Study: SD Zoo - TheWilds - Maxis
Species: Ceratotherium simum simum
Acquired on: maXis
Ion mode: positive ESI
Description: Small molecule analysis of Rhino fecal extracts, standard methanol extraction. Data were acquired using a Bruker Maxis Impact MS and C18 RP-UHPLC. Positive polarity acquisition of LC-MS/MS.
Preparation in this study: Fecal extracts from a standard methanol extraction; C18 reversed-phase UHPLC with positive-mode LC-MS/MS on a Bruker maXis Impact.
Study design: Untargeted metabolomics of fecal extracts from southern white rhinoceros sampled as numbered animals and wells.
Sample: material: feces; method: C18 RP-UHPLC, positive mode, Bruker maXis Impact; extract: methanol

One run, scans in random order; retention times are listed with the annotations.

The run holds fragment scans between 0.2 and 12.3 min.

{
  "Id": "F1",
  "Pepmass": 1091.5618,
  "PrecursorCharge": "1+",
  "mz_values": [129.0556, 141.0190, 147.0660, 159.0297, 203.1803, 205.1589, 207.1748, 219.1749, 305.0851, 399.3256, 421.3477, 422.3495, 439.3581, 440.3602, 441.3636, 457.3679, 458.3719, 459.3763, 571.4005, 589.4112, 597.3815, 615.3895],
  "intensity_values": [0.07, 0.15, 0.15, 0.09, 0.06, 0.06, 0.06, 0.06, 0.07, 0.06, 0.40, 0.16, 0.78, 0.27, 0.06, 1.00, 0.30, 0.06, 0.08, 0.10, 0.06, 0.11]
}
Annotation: Ion C53H87O23+, likely [M+H]+ of C53H86O23; structure open. Confidence 0.98. Elutes at 249 s.
Annotated peaks: 129.0556 C6H9O3+ | 141.0190 C6H5O4+ | 147.0660 C6H11O4+ | 159.0297 C6H7O5+ | 203.1803 C15H23+ | 205.1589 C14H21O+ | 207.1748 C14H23O+ | 219.1749 C15H23O+ | 399.3256 C27H43O2+ | 421.3477 C30H45O+ | 439.3581 C30H47O2+ | 457.3679 C30H49O3+ | 615.3895 C36H55O8+
Ranked candidates for C53H86O23 [M+H]+: Kudzusaponin SA3, CC1OC(OC2C(OC3C(OC4CCC5(C)C(CCC6(C)C5CC=C5C7CC(C)(C)C(O)C(OC8OCC(O)C(O)C8O)C7(C)CCC56C)C4(C)CO)OC(C(=O)O)C(O)C3O)OC(CO)C(O)C2O)C(O)C(O)C1O (0.16) | none of these (0.84)

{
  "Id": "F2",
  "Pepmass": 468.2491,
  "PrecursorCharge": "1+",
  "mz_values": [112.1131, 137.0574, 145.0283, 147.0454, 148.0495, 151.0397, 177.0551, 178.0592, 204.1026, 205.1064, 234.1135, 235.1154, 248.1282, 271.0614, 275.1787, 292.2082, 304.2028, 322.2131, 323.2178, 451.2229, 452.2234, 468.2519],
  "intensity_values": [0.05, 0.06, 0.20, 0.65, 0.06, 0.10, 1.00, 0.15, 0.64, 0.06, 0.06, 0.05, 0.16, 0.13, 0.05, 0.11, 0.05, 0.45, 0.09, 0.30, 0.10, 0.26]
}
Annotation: Composition C26H34N3O5+; not identified further. Class: Cinnamic acids and derivatives. Confidence 1.00. Elutes at 212 s.
Annotated peaks: 112.1131 C7H14N+ | 137.0574 C3H9N2O4+ | 145.0283 C9H5O2+ | 147.0454 C9H7O2+ | 151.0397 C8H7O3+ | 177.0551 C10H9O3+ | 204.1026 C12H14NO2+ | 234.1135 C13H16NO3+ | 248.1282 C14H18NO3+ | 271.0614 C15H11O5+ | 292.2082 C21H26N+ | 304.2028 C17H26N3O2+ | 322.2131 C17H28N3O3+ | 451.2229 C26H31N2O5+ loss of NH3 | 468.2519 C26H34N3O5+ precursor

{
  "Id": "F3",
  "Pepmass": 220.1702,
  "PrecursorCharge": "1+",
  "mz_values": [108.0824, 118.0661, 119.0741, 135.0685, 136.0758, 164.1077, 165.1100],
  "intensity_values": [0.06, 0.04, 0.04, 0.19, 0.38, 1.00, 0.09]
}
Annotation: Level 2: 6-Ethoxy-2,3,4-trimethyl-1,2,3,4-tetrahydroquinoline | C14H21NO | [M+H]+ | CCOc1ccc2c(c1)C(C)CC(C)(C)N2. Elutes at 223 s.
Annotated peaks: 118.0661 C8H8N+ | 135.0685 C8H9NO+• | 136.0758 C8H10NO+ loss of C6H12 | 164.1077 C10H14NO+ loss of C4H8

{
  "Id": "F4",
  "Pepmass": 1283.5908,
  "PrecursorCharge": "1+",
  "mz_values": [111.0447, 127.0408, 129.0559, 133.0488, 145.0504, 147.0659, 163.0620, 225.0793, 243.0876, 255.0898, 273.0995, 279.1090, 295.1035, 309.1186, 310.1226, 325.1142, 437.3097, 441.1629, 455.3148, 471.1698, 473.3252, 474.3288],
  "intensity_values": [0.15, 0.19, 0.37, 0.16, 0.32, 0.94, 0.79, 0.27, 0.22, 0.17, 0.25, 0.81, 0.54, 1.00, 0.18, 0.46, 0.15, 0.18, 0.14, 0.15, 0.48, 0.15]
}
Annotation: Composition C59H95O30+; not identified further. Class: Prenol lipids. Confidence 0.95. Elutes at 250 s.
Annotated peaks: 111.0447 C6H7O2+ | 129.0559 C6H9O3+ | 145.0504 C6H9O4+ | 147.0659 C6H11O4+ | 163.0620 C6H11O5+ | 243.0876 C11H15O6+ | 273.0995 C12H17O7+ | 279.1090 C11H19O8+ | 295.1035 C11H19O9+ | 309.1186 C12H21O9+ | 325.1142 C12H21O10+ | 437.3097 C29H41O3+ | 441.1629 C17H29O13+ | 471.1698 C25H27O9+ | 473.3252 C36H41+

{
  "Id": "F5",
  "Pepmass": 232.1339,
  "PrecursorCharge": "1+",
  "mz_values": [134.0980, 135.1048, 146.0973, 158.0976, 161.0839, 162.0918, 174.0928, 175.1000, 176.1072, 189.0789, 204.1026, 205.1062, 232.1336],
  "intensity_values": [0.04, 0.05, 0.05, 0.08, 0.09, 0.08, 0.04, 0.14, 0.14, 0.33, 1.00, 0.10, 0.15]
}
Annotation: Ion C14H18NO2+, likely [M+H]+ of C14H17NO2; structure open. Confidence 0.71. Elutes at 283 s.
Annotated peaks: 134.0980 C9H12N+ loss of C5H6O2 | 146.0973 C10H12N+ loss of C4H6O2 | 158.0976 C11H12N+ loss of C3H6O2 | 162.0918 C10H12NO+ loss of C4H6O | 174.0928 C11H12NO+ loss of C3H6O | 175.1000 C11H13NO+• | 176.1072 C11H14NO+ loss of C3H4O | 189.0789 C11H11NO2+• | 204.1026 C12H14NO2+ loss of C2H4 | 232.1336 C14H18NO2+ precursor
Ranked candidates for C14H17NO2 [M+H]+: 6-ethoxy-2,2,4-trimethylquinolin-8-one, CCOC1=CC(=O)C2=NC(C)(C)C=C(C)C2=C1 (0.17) | none of these (0.83)

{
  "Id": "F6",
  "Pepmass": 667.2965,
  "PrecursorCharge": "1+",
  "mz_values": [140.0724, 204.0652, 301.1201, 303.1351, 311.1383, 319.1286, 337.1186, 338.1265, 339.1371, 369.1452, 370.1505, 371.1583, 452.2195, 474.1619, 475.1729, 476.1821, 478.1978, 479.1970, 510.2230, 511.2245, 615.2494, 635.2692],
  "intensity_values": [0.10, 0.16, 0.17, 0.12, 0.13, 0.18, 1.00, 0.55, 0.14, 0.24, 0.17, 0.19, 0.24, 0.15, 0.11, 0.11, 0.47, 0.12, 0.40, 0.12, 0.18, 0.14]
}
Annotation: Ion C34H43N4O10+, likely [M+H]+ of C34H42N4O10; structure open. Class: Tetrapyrroles and derivatives. Confidence 0.91. Elutes at 217 s.
Annotated peaks: 301.1201 C16H17N2O4+ | 303.1351 C16H19N2O4+ | 319.1286 C13H21NO8+• | 337.1186 C19H17N2O4+ | 338.1265 C16H20NO7+ | 339.1371 C19H19N2O4+ | 369.1452 C20H21N2O5+ | 370.1505 C17H24NO8+ | 371.1583 C15H23N4O7+ | 452.2195 C25H30N3O5+ | 475.1729 C23H27N2O9+ | 478.1978 C26H28N3O6+ | 479.1970 C25H27N4O6+ | 510.2230 C24H34N2O10+• | 615.2494 C33H35N4O8+ loss of CH8O2
Ranked candidates for C34H42N4O10 [M+H]+: COC(=O)C1C(=O)c2c([nH]c(CC3NC(=O)C(C)=C3CCO)c2C)C1c1[nH]c(CC2NC(=O)C(C(O)CO)=C2C)c(C)c1CCC(=O)O (in silico) (0.16) | none of these (0.84)

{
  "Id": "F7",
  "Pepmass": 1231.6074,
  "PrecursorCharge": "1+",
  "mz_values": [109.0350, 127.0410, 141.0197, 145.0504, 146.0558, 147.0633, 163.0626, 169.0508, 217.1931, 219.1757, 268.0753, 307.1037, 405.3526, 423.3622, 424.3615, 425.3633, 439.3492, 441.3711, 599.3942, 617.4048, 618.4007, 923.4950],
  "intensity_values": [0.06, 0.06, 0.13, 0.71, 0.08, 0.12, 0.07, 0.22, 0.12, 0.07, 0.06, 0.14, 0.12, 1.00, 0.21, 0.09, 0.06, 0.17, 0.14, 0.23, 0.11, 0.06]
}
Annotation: Composition C60H95O26+; not identified further. Confidence 0.94. Elutes at 292 s.
Annotated peaks: 141.0197 C6H5O4+ | 145.0504 C6H9O4+ | 169.0508 C8H9O4+ | 219.1757 C15H23O+ | 307.1037 C12H19O9+ | 405.3526 C30H45+ | 423.3622 C30H47O+ | 923.4950 C44H75O20+
Ranked candidates for C60H94O26 [M+H]+: CC1=C(OC2OC(CO)C(O)C(O)C2O)C(=O)CC(OC2CC(C)(C)CC3C4=CCC5C6(C)CCC(OC7OC(C(=O)O)C(O)C(O)C7OC7OC(CO)C(O)C(O)C7OC7OC(C)C(O)C(O)C7O)C(C)(CO)C6CCC5(C)C4(C)CCC23C)O1 (0.18) | none of these (0.82)

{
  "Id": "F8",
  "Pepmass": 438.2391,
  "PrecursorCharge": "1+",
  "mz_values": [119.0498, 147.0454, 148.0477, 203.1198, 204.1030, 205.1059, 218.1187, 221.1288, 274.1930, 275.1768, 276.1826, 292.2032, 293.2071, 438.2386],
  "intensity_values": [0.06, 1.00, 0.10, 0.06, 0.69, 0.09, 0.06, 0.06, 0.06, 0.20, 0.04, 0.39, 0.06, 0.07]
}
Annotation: Putatively Dicoumaroyl Spermidine (C25H31N3O4, [M+H]+): O=C(C=Cc1ccc(O)cc1)NCCCCNCCCNC(=O)C=Cc1ccc(O)cc1 A positional isomer or stereoisomer could give the same spectrum. Class: Benzenoids > Benzene and substituted derivatives. Elutes at 203 s.
Annotated peaks: 119.0498 C8H7O+ from *C=Cc1ccc(O)cc1 | 147.0454 C9H7O2+ coumaroyl acylium | 203.1198 C12H15N2O+ | 204.1030 C12H14NO2+ from *CCCNC(=O)C=Cc1ccc(O)cc1 | 221.1288 C12H17N2O2+ from *NCCCNC(=O)C=Cc1ccc(O)cc1 | 274.1930 C16H24N3O+ | 275.1768 C16H23N2O2+ | 292.2032 C16H26N3O2+

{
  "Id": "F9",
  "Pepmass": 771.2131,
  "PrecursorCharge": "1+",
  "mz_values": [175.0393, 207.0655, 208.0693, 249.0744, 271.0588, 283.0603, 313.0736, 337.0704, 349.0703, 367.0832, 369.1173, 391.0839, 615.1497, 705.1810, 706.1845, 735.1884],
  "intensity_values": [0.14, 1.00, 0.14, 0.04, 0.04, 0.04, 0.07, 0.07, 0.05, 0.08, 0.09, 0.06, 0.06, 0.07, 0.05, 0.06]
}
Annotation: Composition C37H39O18+; not identified further. Confidence 1.00. Elutes at 207 s.
Annotated peaks: 175.0393 C10H7O3+ | 207.0655 C11H11O4+ | 283.0603 C16H11O5+ | 313.0736 C17H13O6+ | 367.0832 C20H15O7+ | 391.0839 C22H15O7+ | 705.1810 C36H33O15+ loss of CH6O3

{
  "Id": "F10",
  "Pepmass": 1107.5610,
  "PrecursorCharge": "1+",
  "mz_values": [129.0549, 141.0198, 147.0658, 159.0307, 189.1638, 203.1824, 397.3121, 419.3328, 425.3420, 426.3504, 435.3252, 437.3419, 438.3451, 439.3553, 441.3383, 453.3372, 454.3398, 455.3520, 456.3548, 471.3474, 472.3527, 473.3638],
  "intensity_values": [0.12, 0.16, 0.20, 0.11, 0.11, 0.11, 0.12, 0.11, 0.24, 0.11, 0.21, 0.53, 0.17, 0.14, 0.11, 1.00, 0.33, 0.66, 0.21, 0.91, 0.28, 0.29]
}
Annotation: Ion C53H87O24+, likely [M+H]+ of C53H86O24; structure open. Confidence 0.91. Elutes at 241 s.
Annotated peaks: 129.0549 C6H9O3+ | 141.0198 C6H5O4+ | 147.0658 C6H11O4+ | 159.0307 C6H7O5+ | 189.1638 C14H21+ | 397.3121 C27H41O2+ | 419.3328 C30H43O+ | 425.3420 C29H45O2+ | 426.3504 C29H46O2+• | 437.3419 C30H45O2+ | 441.3383 C29H45O3+ | 453.3372 C30H45O3+ | 455.3520 C30H47O3+ | 471.3474 C30H47O4+ | 473.3638 C30H49O4+

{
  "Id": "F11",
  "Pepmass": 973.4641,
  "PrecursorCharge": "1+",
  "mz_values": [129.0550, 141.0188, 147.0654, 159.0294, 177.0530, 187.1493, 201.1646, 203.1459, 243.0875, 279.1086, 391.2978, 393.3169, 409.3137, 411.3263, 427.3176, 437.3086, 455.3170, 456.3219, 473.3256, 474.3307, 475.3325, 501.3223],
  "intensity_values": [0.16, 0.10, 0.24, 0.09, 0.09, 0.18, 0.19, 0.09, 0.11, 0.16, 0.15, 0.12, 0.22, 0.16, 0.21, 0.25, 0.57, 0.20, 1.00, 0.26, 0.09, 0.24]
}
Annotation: Ion C47H73O21+, likely [M+H]+ of C47H72O21; structure open. Confidence 0.91. Elutes at 255 s.
Annotated peaks: 129.0550 C6H9O3+ | 141.0188 C6H5O4+ | 147.0654 C6H11O4+ | 159.0294 C6H7O5+ | 187.1493 C14H19+ | 201.1646 C15H21+ | 243.0875 C11H15O6+ | 279.1086 C11H19O8+ | 393.3169 C28H41O+ | 409.3137 C28H41O2+ | 411.3263 C28H43O2+ | 437.3086 C29H41O3+ | 455.3170 C29H43O4+ | 473.3256 C36H41+ | 501.3223 C30H45O6+

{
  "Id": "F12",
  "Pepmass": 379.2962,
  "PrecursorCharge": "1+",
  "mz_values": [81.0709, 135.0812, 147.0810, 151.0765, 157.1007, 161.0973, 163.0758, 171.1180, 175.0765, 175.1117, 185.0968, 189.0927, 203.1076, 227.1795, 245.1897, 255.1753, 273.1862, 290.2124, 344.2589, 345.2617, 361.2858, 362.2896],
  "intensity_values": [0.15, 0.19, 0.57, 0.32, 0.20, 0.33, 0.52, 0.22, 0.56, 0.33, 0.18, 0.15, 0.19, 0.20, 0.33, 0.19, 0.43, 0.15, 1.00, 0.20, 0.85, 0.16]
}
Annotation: Ion formula probably C22H39N2O3+. Confidence 0.54. Elutes at 290 s.
Annotated peaks: 81.0709 C6H9+ | 135.0812 C9H11O+ | 147.0810 C10H11O+ | 151.0765 C9H11O2+ | 161.0973 C11H13O+ | 163.0758 C10H11O2+ | 171.1180 C13H15+ | 175.0765 C11H11O2+ | 175.1117 C12H15O+ | 185.0968 C13H13O+ | 189.0927 C12H13O2+ | 203.1076 C13H15O2+ | 290.2124 C18H28NO2+ loss of C4H11NO | 344.2589 C22H34NO2+ loss of H2O + NH3 | 361.2858 C22H37N2O2+ loss of H2O

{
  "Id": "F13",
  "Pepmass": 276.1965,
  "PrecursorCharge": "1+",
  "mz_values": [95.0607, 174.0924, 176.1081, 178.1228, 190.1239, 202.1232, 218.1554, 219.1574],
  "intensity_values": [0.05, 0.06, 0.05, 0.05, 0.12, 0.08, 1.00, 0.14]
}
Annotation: Ion C17H26NO2+, likely [M+H]+ of C17H25NO2; structure open. Confidence 0.92. Elutes at 226 s.
Annotated peaks: 174.0924 C11H12NO+ | 176.1081 C11H14NO+ | 178.1228 C11H16NO+ loss of C6H10O | 190.1239 C12H16NO+ loss of C5H10O | 202.1232 C13H16NO+ loss of C4H10O | 218.1554 C14H20NO+ loss of C3H6O

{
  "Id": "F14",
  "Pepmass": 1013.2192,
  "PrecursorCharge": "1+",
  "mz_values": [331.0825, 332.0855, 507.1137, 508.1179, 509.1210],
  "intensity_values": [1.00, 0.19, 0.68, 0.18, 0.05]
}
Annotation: Composition C46H45O26+; not identified further. Confidence 0.96. Elutes at 224 s.
Annotated peaks: 331.0825 C17H15O7+ | 507.1137 C23H23O13+

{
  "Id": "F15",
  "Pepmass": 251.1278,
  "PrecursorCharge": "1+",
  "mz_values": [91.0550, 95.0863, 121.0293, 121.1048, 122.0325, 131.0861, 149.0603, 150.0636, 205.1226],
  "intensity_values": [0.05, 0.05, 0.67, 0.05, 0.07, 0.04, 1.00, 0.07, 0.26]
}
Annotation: Ion C14H19O4+, likely [M+H]+ of C14H18O4; structure open. Class: Organooxygen compounds. Confidence 0.97. Elutes at 289 s.
Annotated peaks: 91.0550 C7H7+ | 95.0863 C7H11+ | 121.0293 C7H5O2+ | 131.0861 C10H11+ | 149.0603 C9H9O2+ | 205.1226 C13H17O2+ loss of CH2O2

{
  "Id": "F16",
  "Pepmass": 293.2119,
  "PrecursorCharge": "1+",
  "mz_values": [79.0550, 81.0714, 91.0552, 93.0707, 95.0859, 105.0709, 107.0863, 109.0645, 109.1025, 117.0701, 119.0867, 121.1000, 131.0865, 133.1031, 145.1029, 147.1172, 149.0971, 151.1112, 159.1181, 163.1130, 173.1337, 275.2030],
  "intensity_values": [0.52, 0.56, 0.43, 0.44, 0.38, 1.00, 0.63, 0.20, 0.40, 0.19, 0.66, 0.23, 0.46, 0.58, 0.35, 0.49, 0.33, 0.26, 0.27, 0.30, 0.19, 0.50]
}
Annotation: Composition C18H29O3+; not identified further. Confidence 1.00. Elutes at 269 s.
Annotated peaks: 79.0550 C6H7+ | 91.0552 C7H7+ | 93.0707 C7H9+ | 95.0859 C7H11+ | 105.0709 C8H9+ | 107.0863 C8H11+ | 109.0645 C7H9O+ | 109.1025 C8H13+ | 117.0701 C9H9+ | 119.0867 C9H11+ | 131.0865 C10H11+ | 145.1029 C11H13+ | 147.1172 C11H15+ | 149.0971 C10H13O+ | 159.1181 C12H15+ | 163.1130 C11H15O+ | 173.1337 C13H17+ | 275.2030 C18H27O2+ loss of H2O

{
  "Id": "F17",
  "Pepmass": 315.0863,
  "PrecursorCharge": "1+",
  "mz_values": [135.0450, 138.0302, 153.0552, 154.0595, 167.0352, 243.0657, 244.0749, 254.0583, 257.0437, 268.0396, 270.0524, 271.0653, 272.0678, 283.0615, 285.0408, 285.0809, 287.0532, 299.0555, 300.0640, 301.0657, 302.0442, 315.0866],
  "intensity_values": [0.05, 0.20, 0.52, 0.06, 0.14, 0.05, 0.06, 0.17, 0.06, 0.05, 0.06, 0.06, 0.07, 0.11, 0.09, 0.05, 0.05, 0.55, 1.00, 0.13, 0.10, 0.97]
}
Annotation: Ion C17H15O6+, likely [M+H]+ of C17H14O6; structure open. Class: Isoflavonoids. Confidence 0.97. Elutes at 252 s.
Annotated peaks: 135.0450 C8H7O2+ | 153.0552 C8H9O3+ | 167.0352 C8H7O4+ | 243.0657 C14H11O4+ loss of C3H4O2 | 254.0583 C15H10O4+• | 283.0615 C16H11O5+ loss of CH4O | 285.0408 C15H9O6+ loss of C2H6 | 299.0555 C16H11O6+ loss of CH4 | 300.0640 C16H12O6+• | 315.0866 C17H15O6+ precursor

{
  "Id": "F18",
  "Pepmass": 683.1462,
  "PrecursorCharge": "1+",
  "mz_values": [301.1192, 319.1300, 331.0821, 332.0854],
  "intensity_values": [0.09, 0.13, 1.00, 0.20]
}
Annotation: Composition C29H31O19+; not identified further. Class: Flavonoids. Confidence 1.00. Elutes at 202 s.
Annotated peaks: 331.0821 C17H15O7+

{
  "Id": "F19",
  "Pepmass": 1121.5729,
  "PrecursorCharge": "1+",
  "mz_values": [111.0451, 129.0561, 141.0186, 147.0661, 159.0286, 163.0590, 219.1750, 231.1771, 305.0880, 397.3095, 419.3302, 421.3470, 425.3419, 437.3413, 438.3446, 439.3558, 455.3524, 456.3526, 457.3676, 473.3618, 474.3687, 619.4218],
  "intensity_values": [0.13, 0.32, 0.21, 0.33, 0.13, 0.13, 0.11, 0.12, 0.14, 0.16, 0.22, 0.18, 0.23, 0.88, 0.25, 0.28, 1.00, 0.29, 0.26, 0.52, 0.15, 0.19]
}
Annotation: Ion C54H89O24+, likely [M+H]+ of C54H88O24; structure open. Class: Prenol lipids. Confidence 0.98. Elutes at 246 s.
Annotated peaks: 111.0451 C6H7O2+ | 129.0561 C6H9O3+ | 141.0186 C6H5O4+ | 147.0661 C6H11O4+ | 219.1750 C15H23O+ | 305.0880 C12H17O9+ | 421.3470 C30H45O+ | 425.3419 C29H45O2+ | 437.3413 C30H45O2+ | 455.3524 C30H47O3+ | 457.3676 C30H49O3+ | 619.4218 C36H59O8+

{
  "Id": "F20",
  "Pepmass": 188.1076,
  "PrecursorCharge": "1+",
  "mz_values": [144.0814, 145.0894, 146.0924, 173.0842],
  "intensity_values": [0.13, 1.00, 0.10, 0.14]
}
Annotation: Ion C12H14NO+, likely [M+H]+ of C12H13NO; structure open. Confidence 0.96. Elutes at 253 s.
Annotated peaks: 144.0814 C10H10N+ loss of C2H4O | 145.0894 C10H11N+• | 173.0842 C11H11NO+•

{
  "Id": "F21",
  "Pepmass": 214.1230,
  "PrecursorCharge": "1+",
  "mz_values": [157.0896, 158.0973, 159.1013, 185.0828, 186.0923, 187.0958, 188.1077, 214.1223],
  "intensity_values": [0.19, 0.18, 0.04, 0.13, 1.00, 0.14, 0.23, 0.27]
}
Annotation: Ion C14H16NO+, likely [M+H]+ of C14H15NO; structure open. Confidence 0.94. Elutes at 216 s.
Annotated peaks: 157.0896 C11H11N+• | 158.0973 C11H12N+ loss of C3H4O | 186.0923 C12H12NO+ loss of C2H4 | 188.1077 C12H14NO+ loss of C2H2 | 214.1223 C14H16NO+ precursor

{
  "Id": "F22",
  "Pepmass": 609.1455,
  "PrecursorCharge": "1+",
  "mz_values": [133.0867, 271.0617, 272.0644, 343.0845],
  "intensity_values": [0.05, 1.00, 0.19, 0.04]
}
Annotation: Composition C27H29O16+; not identified further. Confidence 0.91. Elutes at 206 s.
Annotated peaks: 133.0867 C6H13O3+ | 271.0617 C15H11O5+ | 343.0845 C18H15O7+
Ranked candidates for C27H28O16 [M+H]+: O=C(OC1OC(CO)C(O)C(O)C1O)C1OC(Oc2cc(O)c3c(=O)cc(-c4ccc(O)cc4)oc3c2)C(O)C(O)C1O (0.16) | O=C(O)C1OC(Oc2cc3oc(-c4ccccc4)cc(=O)c3c(O)c2OC2OC(CO)C(O)C(O)C2O)C(O)C(O)C1O (0.08) | Apigenin 7-glucuronosyl-glucoside, O=C(O)C1OC(OCC2OC(Oc3cc(O)c4c(=O)cc(-c5ccc(O)cc5)oc4c3)C(O)C(O)C2O)C(O)C(O)C1O (0.04) | none of these (0.72)

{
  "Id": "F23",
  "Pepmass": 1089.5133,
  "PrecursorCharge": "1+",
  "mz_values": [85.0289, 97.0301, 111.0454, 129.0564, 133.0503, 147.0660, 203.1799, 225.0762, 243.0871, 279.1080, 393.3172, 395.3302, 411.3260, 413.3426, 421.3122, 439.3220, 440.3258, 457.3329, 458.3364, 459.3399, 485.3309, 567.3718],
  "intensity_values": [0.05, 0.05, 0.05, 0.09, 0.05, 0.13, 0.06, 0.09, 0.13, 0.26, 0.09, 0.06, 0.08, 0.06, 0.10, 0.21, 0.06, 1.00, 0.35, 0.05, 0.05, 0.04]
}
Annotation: Level 3: C52H80O24 | [M+H]+ | 3-GluA-28-Xyl(1-4)Rha(1-2)Ara Medicagenic acid (NMR) or isomer | C12(C)CC(O)C(OC3OC(C(=O)O)C(O)C(O)C3O)C(C)(C(=O)O)C1CCC1(C)C2CC=C2C3CC(C)(C)CCC3(C(=O)OC3OCC(O)C(O)C3OC3OC(C)C(OC4OCC(O)C(O)C4O)C(O)C3O)CCC21C. Class: Lipids and lipid-like molecules > Prenol lipids. Elutes at 274 s.
Annotated peaks: 85.0289 C4H5O2+ | 111.0454 C6H7O2+ | 133.0503 C5H9O4+ | 147.0660 C6H11O4+ | 203.1799 C15H23+ | 225.0762 C11H13O5+ | 243.0871 C11H15O6+ | 279.1080 C11H19O8+ | 393.3172 C28H41O+ | 411.3260 C28H43O2+ | 413.3426 C28H45O2+ | 421.3122 C29H41O2+ | 439.3220 C29H43O3+ | 457.3329 C29H45O4+ | 485.3309 C30H45O5+
